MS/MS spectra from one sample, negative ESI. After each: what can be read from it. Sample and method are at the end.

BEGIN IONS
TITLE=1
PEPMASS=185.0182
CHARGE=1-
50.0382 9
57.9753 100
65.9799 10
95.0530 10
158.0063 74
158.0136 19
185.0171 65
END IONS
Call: Unassigned. Retention time: 0.9 min. CE 35.

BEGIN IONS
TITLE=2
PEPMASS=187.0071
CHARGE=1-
79.9569 27
80.9647 5 HO3S-
107.0497 100 C7H7O- (SO3 lost)
187.0063 5 C7H7O4S- precursor
END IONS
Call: Ion C7H7O4S-, likely [M-H]- of C7H8O4S; structure open. Class: Organic sulfuric acids and derivatives. Retention time: 1.0 min. CE 35.
Possible structures for C7H8O4S [M-H]- (probability): p-Cresol sulfate, Cc1ccc(OS(=O)(=O)O)cc1: 0.47; o-cresol sulfate, Cc1ccccc1OS(=O)(=O)O: 0.05; not listed: 0.48

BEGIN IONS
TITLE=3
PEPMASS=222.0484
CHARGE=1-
59.0134 4
65.0141 30 C3HN2-
65.9981 29 C3NO-
68.0250 20
80.0250 9 C3H2N3-
93.0141 59
95.0297 3
108.0198 100 C4H2N3O-
113.0202 64 C6H3F2-
119.0296 17 C8H4F-
120.0249 8 C7H3FN-
150.0354 3
202.0414 8 C10H5FN3O- (HF lost)
222.0475 11 C10H6F2N3O- precursor
END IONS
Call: The ion is C10H6F2N3O-. Retention time: 1.1 min. CE 35.

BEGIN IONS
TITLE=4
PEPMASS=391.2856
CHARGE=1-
56.0614 7
59.0134 78 C2H3O2-
60.0168 15
67.8824 9
100.9666 8
191.0318 7
255.2315 29 C16H31O2-
347.2938 32 C23H39O2- (CO2 lost)
378.4647 7
391.2840 100 C24H39O4- precursor
END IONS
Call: The ion is C24H39O4-. Retention time: 1.1 min. CE 35.

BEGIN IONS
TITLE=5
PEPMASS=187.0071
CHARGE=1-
79.9569 27
80.9647 4 HO3S-
107.0497 100 C7H7O- (SO3 lost)
187.0063 5 C7H7O4S- precursor
END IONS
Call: Ion C7H7O4S-, likely [M-H]- of C7H8O4S; structure open. Class: Organic sulfuric acids and derivatives. Retention time: 1.1 min. CE 35.
Possible structures for C7H8O4S [M-H]- (probability): p-Cresol sulfate, Cc1ccc(OS(=O)(=O)O)cc1: 0.47; o-cresol sulfate, Cc1ccccc1OS(=O)(=O)O: 0.05; not listed: 0.48

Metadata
Species: Homo sapiens
Instrument: Thermo Orbitrap Fusion Lumos Tribrid
Method: HILIC negative
Material: bone marrow serum
Clinical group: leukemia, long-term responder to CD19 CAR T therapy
Time: day 28 after CAR T infusion
Treatment: CD19 CAR T cell therapy
Run details: sample source: Bone marrow serum
Study: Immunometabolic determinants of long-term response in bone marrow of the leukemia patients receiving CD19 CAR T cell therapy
